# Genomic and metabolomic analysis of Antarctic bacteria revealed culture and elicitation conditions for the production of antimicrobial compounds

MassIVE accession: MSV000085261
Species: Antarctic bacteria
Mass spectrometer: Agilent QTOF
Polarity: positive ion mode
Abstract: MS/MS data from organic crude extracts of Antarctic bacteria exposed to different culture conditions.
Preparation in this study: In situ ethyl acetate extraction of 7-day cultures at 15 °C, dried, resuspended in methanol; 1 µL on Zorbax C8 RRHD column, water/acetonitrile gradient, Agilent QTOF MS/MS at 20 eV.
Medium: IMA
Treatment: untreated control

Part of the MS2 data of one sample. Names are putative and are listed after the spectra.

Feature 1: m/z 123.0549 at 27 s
(53.0372, 100) (C4H5+ loss of C2H2N2O)
(80.0480, 65) (C5H6N+ loss of HNCO)
(78.0325, 47) (C5H4N+ loss of CH3NO)
(51.0228, 17) (C4H3+ loss of C2H4N2O)
(79.0384, 15)
(52.0178, 15) (C3H2N+ loss of C3H5NO)
(52.0277, 10)
(94.0639, 7)
(79.0492, 6)
(96.0772, 5)
(54.0405, 5)
(77.0353, 5)
(108.0481, 3)
(107.0547, 3)
(69.0312, 3)
Feature 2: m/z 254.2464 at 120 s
(254.2469, 100) (C16H32NO+ (precursor))
(100.0760, 47) (C5H10NO+ loss of C11H22)
(86.0591, 32) (C4H8NO+ loss of C12H24)
(72.0796, 8) (C4H10N+ loss of C12H22O)
(71.0859, 8) (C5H11+ loss of C11H21NO)
(57.0702, 6) (C4H9+ loss of C12H23NO)
(85.0999, 5) (C6H13+ loss of C10H19NO)
(69.0712, 5) (C5H9+ loss of C11H23NO)
(70.0632, 4)
(83.0838, 4) (C6H11+ loss of C10H21NO)
(81.0326, 4) (C5H5O+ loss of C11H27N)
(102.0896, 3) (C5H12NO+ loss of C11H20)
(79.0502, 3)
(140.0622, 2)
(58.0630, 2)
(239.1225, 2)
(56.0471, 2)
(216.0937, 2)
Feature 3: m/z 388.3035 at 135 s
(116.0699, 100) (C5H10NO2+)
(134.0806, 82) (C5H12NO3+)
(88.0747, 23) (C4H10NO+)
(254.2467, 13) (C16H32NO+ loss of C5H10O4)
(71.0511, 13)
(70.0665, 9) (C4H8N+)
(83.0862, 8) (C6H11+)
(123.1170, 6) (C9H15+)
(237.2229, 6) (C16H29O+ loss of C5H13NO4)
(135.0870, 6)
(370.2944, 5) (C21H40NO4+ loss of H2O)
(97.0982, 5)
(272.2556, 5)
(111.1137, 4)
(95.0875, 4)
(160.0595, 3) (C6H10NO4+)
(352.2802, 3) (C21H38NO3+ loss of 2 H2O)
(371.2903, 3)
(255.2462, 3)
(149.1283, 3)
Feature 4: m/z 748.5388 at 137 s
(748.5424, 100) (C36H78NO14+ (precursor))
(89.0606, 4) (C4H9O2+)
(731.5128, 4) (C36H75O14+ loss of NH3)
(133.0839, 2) (C6H13O3+)
(229.2163, 2) (C14H29O2+)
(732.5069, 2) (C35H74NO14+ loss of CH4)
(177.1109, 1) (C8H17O4+)
(273.2375, 1)
(73.0648, 1) (C4H9O+)
(57.0669, 1)
(117.0906, 1) (C6H13O2+)
Feature 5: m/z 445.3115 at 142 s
(445.3112, 100) (C22H46NaO7+ (precursor))
(89.0608, 15) (C4H9O2+)
(80.0518, 11)
(133.0858, 10) (C6H13O3+)
(175.1454, 8)
(347.2999, 4)
(205.0917, 4)
(214.1623, 4)
(168.0747, 4)
(343.2317, 2)
(399.2550, 2)
(132.0751, 2)
Feature 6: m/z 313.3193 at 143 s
(296.2955, 100) (C19H38NO+ loss of NH3)
(313.3203, 83) (C19H41N2O+ (precursor))
(297.2937, 16)
Feature 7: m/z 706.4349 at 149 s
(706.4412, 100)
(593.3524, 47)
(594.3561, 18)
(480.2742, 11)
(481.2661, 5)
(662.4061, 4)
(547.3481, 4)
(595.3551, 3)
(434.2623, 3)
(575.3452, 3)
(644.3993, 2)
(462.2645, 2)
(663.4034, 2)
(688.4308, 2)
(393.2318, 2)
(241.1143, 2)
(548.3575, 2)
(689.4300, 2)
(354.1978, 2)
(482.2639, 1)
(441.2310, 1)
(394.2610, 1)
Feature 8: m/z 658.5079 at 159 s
(658.5101, 100) (C33H72NO11+ (precursor))
(89.0602, 8) (C4H9O2+)
(642.4795, 6) (C32H68NO11+ loss of CH4)
(133.0865, 6) (C6H13O3+)
(641.4789, 5) (C33H69O11+ loss of NH3)
(177.1105, 4) (C8H17O4+)
(354.2022, 3)
(90.0649, 2)
(117.0865, 2)
(85.0977, 2)
(91.0735, 2) (C4H11O2+)
(118.0884, 2)
(447.3622, 1)
(643.5032, 1)
(643.4673, 1)
(87.0412, 1)
(359.3125, 1) (C21H43O4+)
(223.1505, 1)
(221.1354, 1) (C10H21O5+)
(271.2555, 1)
(384.0732, 1)
(656.6477, 1)
Feature 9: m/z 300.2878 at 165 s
(62.0614, 100) (C2H8NO+)
(300.2904, 62) (C18H38NO2+ (precursor))
(283.2633, 14) (C18H35O2+ loss of NH3)
(63.0632, 6)
(284.2665, 4)
(85.0981, 3)
(99.1150, 3)
(95.0845, 3) (C7H11+)
Feature 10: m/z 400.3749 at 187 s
(400.3772, 100) (C24H50NO3+ (precursor))
(87.0450, 45) (C4H7O2+)
(340.3557, 30) (C22H46NO+ loss of C2H4O2)
(341.3586, 12)
(219.1731, 3) (C15H23O+ loss of C9H27NO2)
(314.3442, 3)
(164.0699, 2)
(248.1431, 2)
(358.3534, 2)
(88.0733, 1)
Feature 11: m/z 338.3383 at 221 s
(57.0701, 100) (C4H9+)
(69.0696, 85) (C5H9+)
(71.0857, 74) (C5H11+)
(97.0989, 54)
(114.0907, 45) (C6H12NO+)
(85.0996, 37) (C6H13+)
(81.0689, 36) (C6H9+)
(97.0645, 35) (C6H9O+)
(83.0861, 34) (C6H11+)
(95.0858, 30) (C7H11+)
(149.1328, 30) (C11H17+ loss of C11H27NO)
(111.1174, 29) (C8H15+)
(153.1250, 29)
(84.0903, 25)
(135.1170, 23) (C10H15+)
(109.0988, 22)
(121.0998, 21) (C9H13+)
(55.0547, 19) (C4H7+)
(142.1237, 18) (C8H16NO+ loss of C14H28)
(303.2976, 18)
(107.0852, 17) (C8H11+)
(125.0945, 16) (C8H13O+)
(93.0690, 16) (C7H9+)
(181.1553, 15)
(234.2265, 13)
(338.3430, 13) (C22H44NO+ (precursor))
(111.0774, 12)
(100.0734, 12)

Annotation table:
1 (123.0549): C6H6N2O, seen as [M+H]+; assigned to Nicotinamide, NC(=O)c1cccnc1. Likely class: Pyridines and derivatives. Estimated probability 0.91.
Possible structures for C6H6N2O [M+H]+ (probability): Nicotinamide, NC(=O)c1cccnc1 0.91 | none of these 0.09
2 (254.2464): Composition C16H32NO+; not identified further.
3 (388.3035): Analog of 3-hydroxyhexadecanoyl homoserine (CCCCCCCCCCCCCC(O)CC(=O)NC(CCO)C(=O)O); mass difference +14.0157, +CH2. Ion C21H42NO5+, neutral C21H41NO5. Likely change: one more CH2 (methylated form or homolog). The scaffold is a hypothesis.
4 (748.5388): Composition C36H78NO14+; not identified further. Likely class: Organooxygen compounds. Estimated probability 0.97.
5 (445.3115): Likely formula C22H46O7 ([M+Na]+, ion C22H46NaO7+). Another ion of the same compound would help confirm this.
6 (313.3193): Likely formula C19H40N2O ([M+H]+, ion C19H41N2O+).
7 (706.4349): Likely formula C34H61N5O9 ([M+Na]+, ion C34H61N5NaO9+). Likely class: Peptidomimetics. Estimated probability 0.95.
Possible structures for C34H61N5O9 [M+Na]+ (probability): Stephensiolide K, CCCCCCCCCCCC(=O)NC1C(=O)NC(CO)C(=O)NC(CO)C(=O)NC(C(C)CC)C(=O)NC(C(C)CC)C(=O)OC1C 0.18 | CCCCCCC1CC(=O)NC(CC(C)C)C(=O)NC(CO)C(=O)NC(C(C)O)C(=O)NC(CC(C)C)C(=O)NC(C(C)CC)C(=O)O1 (in silico) 0.03 | none of these 0.79
8 (658.5079): Composition C33H72NO11+; not identified further. Likely class: Organooxygen compounds. Estimated probability 0.99.
9 (300.2878): [M+H]+ of C18H37NO2. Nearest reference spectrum Palmitoylethanolamide, C(CCCCCCCC)CCCCCCC(=O)NCCO; the fit is partial, so an isomer is as likely. Chain, branch and double-bond positions are not determined. Belongs to Organic acids and derivatives > Carboximidic acids and derivatives.
10 (400.3749): Composition C24H50NO3+; not identified further. Estimated probability 0.97.
Possible structures for C24H49NO3 [M+H]+ (probability): 2-[2-hydroxyethyl(octadecyl)amino]ethyl acetate, CCCCCCCCCCCCCCCCCCN(CCO)CCOC(C)=O 0.45 | none of these 0.55
11 (338.3383): [M+H]+ of FA 22:1 amide, C22H43NO. Estimated probability 0.90.
